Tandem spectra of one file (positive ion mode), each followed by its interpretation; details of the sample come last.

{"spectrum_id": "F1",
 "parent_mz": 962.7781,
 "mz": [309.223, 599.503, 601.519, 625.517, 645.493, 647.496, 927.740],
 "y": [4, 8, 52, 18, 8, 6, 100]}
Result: Unknown. It comes off at 9.1 min.

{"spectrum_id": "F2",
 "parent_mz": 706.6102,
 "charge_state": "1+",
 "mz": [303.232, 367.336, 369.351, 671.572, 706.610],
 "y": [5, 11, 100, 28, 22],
 "label": ["C20H31O2+", "C27H43+", "C27H45+", "", "precursor"]}
Result: Lipid CE 20:4;O (C47H76O3, [M+NH4]+); chains and positions are not fixed. (p = 0.99). It comes off at 9.3 min.

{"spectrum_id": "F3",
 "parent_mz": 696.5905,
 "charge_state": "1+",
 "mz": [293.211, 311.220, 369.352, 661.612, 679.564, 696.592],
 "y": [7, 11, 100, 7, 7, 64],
 "label": ["C18H29O3+", "", "C27H45+", "", "C45H75O4+ loss of NH3", "precursor"]}
Result: C45H78NO4+; most likely C45H74O4 as [M+NH4]+. No structure assigned. Class: Steroids and steroid derivatives. (p = 0.98). It comes off at 9.3 min.

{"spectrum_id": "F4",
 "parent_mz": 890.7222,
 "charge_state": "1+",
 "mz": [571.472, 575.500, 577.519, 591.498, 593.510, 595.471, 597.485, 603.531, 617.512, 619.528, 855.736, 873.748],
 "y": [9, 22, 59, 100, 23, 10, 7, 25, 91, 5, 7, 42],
 "label": ["C37H63O4+", "", "C37H69O4+", "C37H67O5+", "", "C39H63O4+", "C39H65O4+", "", "C39H69O5+", "C39H71O5+", "", ""]}
Result: Ion formula probably C57H96NO6+. It comes off at 9.5 min.

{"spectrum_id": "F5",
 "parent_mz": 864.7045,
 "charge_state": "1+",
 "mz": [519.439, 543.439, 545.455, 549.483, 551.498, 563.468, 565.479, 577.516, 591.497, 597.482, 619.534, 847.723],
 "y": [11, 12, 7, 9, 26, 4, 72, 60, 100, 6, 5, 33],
 "label": ["C33H59O4+", "C35H59O4+", "C35H61O4+", "", "", "C35H63O5+", "", "C37H69O4+", "C37H67O5+", "", "", ""]}
Result: Ion formula probably C55H94NO6+. It comes off at 9.6 min.

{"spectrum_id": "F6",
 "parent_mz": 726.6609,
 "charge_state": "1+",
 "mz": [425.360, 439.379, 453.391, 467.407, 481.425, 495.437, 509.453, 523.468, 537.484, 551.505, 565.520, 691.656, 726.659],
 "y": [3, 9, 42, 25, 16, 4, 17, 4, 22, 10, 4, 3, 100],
 "label": ["", "C27H51O4+", "", "", "C30H57O4+", "", "", "", "", "C35H67O4+", "C36H69O4+", "", "precursor"]}
Result: Lipid: TG 41:0 (C44H84O6, [M+NH4]+). It comes off at 9.6 min.

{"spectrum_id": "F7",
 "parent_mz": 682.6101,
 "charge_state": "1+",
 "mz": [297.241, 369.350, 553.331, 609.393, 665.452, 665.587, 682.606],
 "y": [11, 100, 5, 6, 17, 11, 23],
 "label": ["C18H33O3+", "C27H45+", "", "", "", "C45H77O3+ loss of NH3", "precursor"]}
Result: Lipid CE 18:2;O (C45H76O3, [M+NH4]+); chains and positions are not fixed. (p = 0.94). It comes off at 9.7 min.

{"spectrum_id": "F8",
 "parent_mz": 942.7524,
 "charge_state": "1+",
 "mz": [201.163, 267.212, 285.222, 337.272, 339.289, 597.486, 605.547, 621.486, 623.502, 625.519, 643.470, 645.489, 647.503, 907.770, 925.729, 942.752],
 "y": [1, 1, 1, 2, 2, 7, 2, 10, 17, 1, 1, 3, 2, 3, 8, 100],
 "label": ["C15H21+", "C20H27+", "C20H29O+", "C21H37O3+", "C21H39O3+", "C39H65O4+", "", "C41H65O4+", "C41H67O4+", "C41H69O4+", "C43H63O4+", "C43H65O4+", "C43H67O4+", "", "C61H97O6+ loss of NH3", "precursor"]}
Result: triacylglycerol; TG 58:11; C61H96O6; [M+NH4]+. Sum composition; the individual chains are not resolved. It comes off at 9.8 min.

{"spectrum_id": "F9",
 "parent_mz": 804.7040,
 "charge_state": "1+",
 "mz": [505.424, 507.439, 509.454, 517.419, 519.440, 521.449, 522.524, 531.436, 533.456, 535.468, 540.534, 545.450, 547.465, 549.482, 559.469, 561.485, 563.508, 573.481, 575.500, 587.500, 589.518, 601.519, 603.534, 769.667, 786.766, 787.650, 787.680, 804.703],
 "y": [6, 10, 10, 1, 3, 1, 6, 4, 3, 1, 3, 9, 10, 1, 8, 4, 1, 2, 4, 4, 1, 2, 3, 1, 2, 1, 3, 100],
 "label": ["C32H57O4+", "C32H59O4+", "", "", "C33H59O4+", "", "C34H68NO2+", "", "C34H61O4+", "", "C34H70NO3+", "", "", "", "", "C36H65O4+", "", "", "", "", "C38H69O4+", "C39H69O4+", "C39H71O4+", "C50H89O5+ loss of H2O + NH3", "", "", "C50H91O6+ loss of NH3", "precursor"]}
Result: Formula only (level 4): ion C50H94NO6+; adduct uncertain. It comes off at 9.8 min.

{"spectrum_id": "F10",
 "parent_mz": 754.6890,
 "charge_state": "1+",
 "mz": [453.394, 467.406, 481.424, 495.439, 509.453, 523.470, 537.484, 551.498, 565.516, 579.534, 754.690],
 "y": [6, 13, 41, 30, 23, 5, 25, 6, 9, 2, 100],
 "label": ["C28H53O4+", "", "C30H57O4+", "C31H59O4+", "", "C33H63O4+", "", "", "C36H69O4+", "C37H71O4+", "precursor"]}
Result: [M+NH4]+ of TG 43:0, C46H88O6 (rule-based lipid annotation). It comes off at 9.9 min.

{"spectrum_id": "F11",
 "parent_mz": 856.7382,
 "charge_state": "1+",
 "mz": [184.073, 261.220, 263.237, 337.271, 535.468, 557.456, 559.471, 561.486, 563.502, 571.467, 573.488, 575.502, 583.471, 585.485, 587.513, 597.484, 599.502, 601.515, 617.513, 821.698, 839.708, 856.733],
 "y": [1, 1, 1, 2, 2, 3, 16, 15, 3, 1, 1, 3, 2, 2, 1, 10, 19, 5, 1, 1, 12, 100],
 "label": ["", "", "C18H31O+", "", "", "C36H61O4+", "C36H63O4+", "C36H65O4+", "C36H67O4+", "", "C37H65O4+", "C37H67O4+", "C38H63O4+", "C38H65O4+", "", "", "C39H67O4+", "", "C39H69O5+", "C54H93O5+ loss of H2O + NH3", "", "precursor"]}
Result: Level 3: TG 51:5 | C54H94O6 | [M+NH4]+. It comes off at 9.9 min.

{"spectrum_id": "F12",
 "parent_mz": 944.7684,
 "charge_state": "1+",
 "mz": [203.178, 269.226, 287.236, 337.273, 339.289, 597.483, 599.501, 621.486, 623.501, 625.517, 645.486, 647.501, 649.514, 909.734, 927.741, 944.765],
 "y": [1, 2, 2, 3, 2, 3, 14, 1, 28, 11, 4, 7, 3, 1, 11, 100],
 "label": ["C15H23+", "C20H29+", "", "C21H37O3+", "C21H39O3+", "", "C39H67O4+", "C41H65O4+", "C41H67O4+", "C41H69O4+", "C43H65O4+", "C43H67O4+", "", "C61H97O5+ loss of H2O + NH3", "C61H99O6+ loss of NH3", "precursor"]}
Result: triacylglycerol; TG 58:10; C61H98O6; [M+NH4]+. It comes off at 9.9 min.

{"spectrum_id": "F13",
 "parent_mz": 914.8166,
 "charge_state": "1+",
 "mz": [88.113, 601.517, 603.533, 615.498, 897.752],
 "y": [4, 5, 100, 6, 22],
 "label": ["", "C39H69O4+", "C39H71O4+", "C39H67O5+", ""]}
Result: C58H108NO6+; most likely C58H104O6 as [M+NH4]+. No structure assigned. Class: Glycerolipids. (p = 0.99). It comes off at 10.0 min.

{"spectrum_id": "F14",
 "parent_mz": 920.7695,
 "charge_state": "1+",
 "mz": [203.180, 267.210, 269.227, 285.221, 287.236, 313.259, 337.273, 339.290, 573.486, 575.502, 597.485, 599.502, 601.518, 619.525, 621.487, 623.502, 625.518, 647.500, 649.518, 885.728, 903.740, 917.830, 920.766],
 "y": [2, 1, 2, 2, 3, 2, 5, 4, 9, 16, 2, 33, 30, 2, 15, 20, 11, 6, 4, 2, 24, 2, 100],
 "label": ["C15H23+", "C20H27+", "C20H29+", "C20H29O+", "C20H31O+", "", "C21H37O3+", "C21H39O3+", "C37H65O4+", "C37H67O4+", "", "C39H67O4+", "C39H69O4+", "", "C41H65O4+", "C41H67O4+", "C41H69O4+", "C43H67O4+", "C43H69O4+", "", "C59H99O6+ loss of NH3", "", "precursor"]}
Result: [M+NH4]+ of TG 56:8, C59H98O6 (rule-based lipid annotation). Sum composition; the individual chains are not resolved. It comes off at 10.0 min.

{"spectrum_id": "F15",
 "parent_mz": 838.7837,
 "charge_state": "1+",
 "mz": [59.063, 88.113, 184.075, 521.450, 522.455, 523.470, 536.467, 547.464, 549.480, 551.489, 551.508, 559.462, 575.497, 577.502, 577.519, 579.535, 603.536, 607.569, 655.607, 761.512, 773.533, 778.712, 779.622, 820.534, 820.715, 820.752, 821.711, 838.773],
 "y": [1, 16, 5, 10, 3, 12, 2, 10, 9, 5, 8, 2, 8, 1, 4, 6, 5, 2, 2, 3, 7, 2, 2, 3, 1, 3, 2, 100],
 "label": ["", "", "", "", "", "C33H63O4+", "", "", "", "", "", "", "", "", "", "C37H71O4+", "", "C39H75O4+", "", "", "", "", "", "", "", "", "", ""]}
Result: Formula only (level 4): ion C52H104NO6+; adduct uncertain. It comes off at 10.1 min.

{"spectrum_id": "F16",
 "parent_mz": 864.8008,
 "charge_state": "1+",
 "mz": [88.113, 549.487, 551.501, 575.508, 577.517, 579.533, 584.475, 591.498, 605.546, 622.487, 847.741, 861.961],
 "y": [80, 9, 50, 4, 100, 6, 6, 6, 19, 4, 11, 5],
 "label": ["", "C35H65O4+", "C35H67O4+", "", "C37H69O4+", "C37H71O4+", "", "", "", "", "", ""]}
Result: Composition C54H106NO6+; not identified further. Class: Glycerolipids. (p = 0.98). It comes off at 10.1 min.

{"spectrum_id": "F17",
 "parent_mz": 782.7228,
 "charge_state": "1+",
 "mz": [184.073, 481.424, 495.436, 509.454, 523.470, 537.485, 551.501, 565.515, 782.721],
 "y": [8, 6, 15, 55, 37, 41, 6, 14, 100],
 "label": ["", "C30H57O4+", "", "C32H61O4+", "C33H63O4+", "C34H65O4+", "C35H67O4+", "", "precursor"]}
Result: triacylglycerol; TG 45:0; C48H92O6; [M+NH4]+. It comes off at 10.2 min.

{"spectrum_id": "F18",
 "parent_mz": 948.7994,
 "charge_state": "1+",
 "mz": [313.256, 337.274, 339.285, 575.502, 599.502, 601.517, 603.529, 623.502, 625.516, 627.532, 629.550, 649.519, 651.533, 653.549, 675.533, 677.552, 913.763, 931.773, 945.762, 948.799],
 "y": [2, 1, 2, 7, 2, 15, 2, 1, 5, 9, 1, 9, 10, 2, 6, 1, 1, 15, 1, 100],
 "label": ["", "C21H37O3+", "", "C37H67O4+", "C39H67O4+", "C39H69O4+", "", "C41H67O4+", "C41H69O4+", "C41H71O4+", "C41H73O4+", "C43H69O4+", "C43H71O4+", "C43H73O4+", "C45H71O4+", "C45H73O4+", "C61H101O5+ loss of H2O + NH3", "C61H103O6+ loss of NH3", "", "precursor"]}
Result: Level 3: TG 58:8 | C61H102O6 | [M+NH4]+. Only the total of carbons and double bonds is known. It comes off at 10.2 min.

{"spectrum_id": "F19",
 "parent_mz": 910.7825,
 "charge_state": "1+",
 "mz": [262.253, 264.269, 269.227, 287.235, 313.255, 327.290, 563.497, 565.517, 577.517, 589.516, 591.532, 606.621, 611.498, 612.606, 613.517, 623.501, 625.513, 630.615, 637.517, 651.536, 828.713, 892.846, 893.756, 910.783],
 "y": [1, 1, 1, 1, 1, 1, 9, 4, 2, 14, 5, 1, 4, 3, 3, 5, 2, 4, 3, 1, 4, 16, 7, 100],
 "label": ["C18H32N+", "C18H34N+", "C20H29+", "", "", "C20H39O3+", "", "C36H69O4+", "C37H69O4+", "", "C38H71O4+", "C40H80NO2+", "", "", "C40H69O4+", "C41H67O4+", "", "", "C42H69O4+", "C43H71O4+", "", "", "C58H101O6+ loss of NH3", "precursor"]}
Result: triacylglycerol; TG 55:6; C58H100O6; [M+NH4]+. It comes off at 10.3 min.

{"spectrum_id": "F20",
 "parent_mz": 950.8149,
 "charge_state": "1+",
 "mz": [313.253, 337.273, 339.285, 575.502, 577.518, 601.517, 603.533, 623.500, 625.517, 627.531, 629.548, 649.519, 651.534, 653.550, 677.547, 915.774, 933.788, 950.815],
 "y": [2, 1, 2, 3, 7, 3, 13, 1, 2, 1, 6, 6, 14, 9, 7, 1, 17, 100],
 "label": ["C22H33O+", "C21H37O3+", "", "C37H67O4+", "C37H69O4+", "C39H69O4+", "C39H71O4+", "", "C41H69O4+", "", "C41H73O4+", "C43H69O4+", "C43H71O4+", "C43H73O4+", "C45H73O4+", "", "C61H105O6+ loss of NH3", "precursor"]}
Result: [M+NH4]+ of TG 58:7, C61H104O6 (rule-based lipid annotation). It comes off at 10.4 min.

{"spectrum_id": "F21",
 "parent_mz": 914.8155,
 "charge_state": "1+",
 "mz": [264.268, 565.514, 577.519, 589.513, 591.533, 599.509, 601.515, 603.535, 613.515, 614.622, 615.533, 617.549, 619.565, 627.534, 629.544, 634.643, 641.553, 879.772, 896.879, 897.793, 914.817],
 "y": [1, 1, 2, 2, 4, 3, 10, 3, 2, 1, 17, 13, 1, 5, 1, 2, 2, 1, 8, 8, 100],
 "label": ["C18H34N+", "", "C37H69O4+", "", "C38H71O4+", "", "", "C39H71O4+", "", "C42H80NO+", "C40H71O4+", "C40H73O4+", "C40H75O4+", "C41H71O4+", "", "", "C42H73O4+", "", "", "C58H105O6+ loss of NH3", "precursor"]}
Result: Lipid: TG 55:4 (C58H104O6, [M+NH4]+). It comes off at 10.6 min.

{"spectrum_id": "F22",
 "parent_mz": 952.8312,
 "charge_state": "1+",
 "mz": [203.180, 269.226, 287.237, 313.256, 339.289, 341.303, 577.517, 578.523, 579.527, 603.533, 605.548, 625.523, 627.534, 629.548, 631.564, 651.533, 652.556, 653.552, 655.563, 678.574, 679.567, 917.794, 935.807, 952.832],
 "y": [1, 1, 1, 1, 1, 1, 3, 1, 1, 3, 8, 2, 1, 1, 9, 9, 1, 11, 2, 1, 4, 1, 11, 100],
 "label": ["C15H23+", "C20H29+", "C20H31O+", "", "C21H39O3+", "", "C37H69O4+", "", "", "C39H71O4+", "C39H73O4+", "", "C41H71O4+", "C41H73O4+", "C41H75O4+", "C43H71O4+", "", "C43H73O4+", "", "", "C45H75O4+", "C61H105O5+ loss of H2O + NH3", "C61H107O6+ loss of NH3", "precursor"]}
Result: Lipid: TG 58:6 (C61H106O6, [M+NH4]+). It comes off at 10.6 min.

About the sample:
Run type: standard
Method: QTOF positive mode
Material: pooled human plasma standard
Dataset: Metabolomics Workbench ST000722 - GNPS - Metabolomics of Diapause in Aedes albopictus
Keywords: Metabolomics Workbench, ST000722, MS analysis
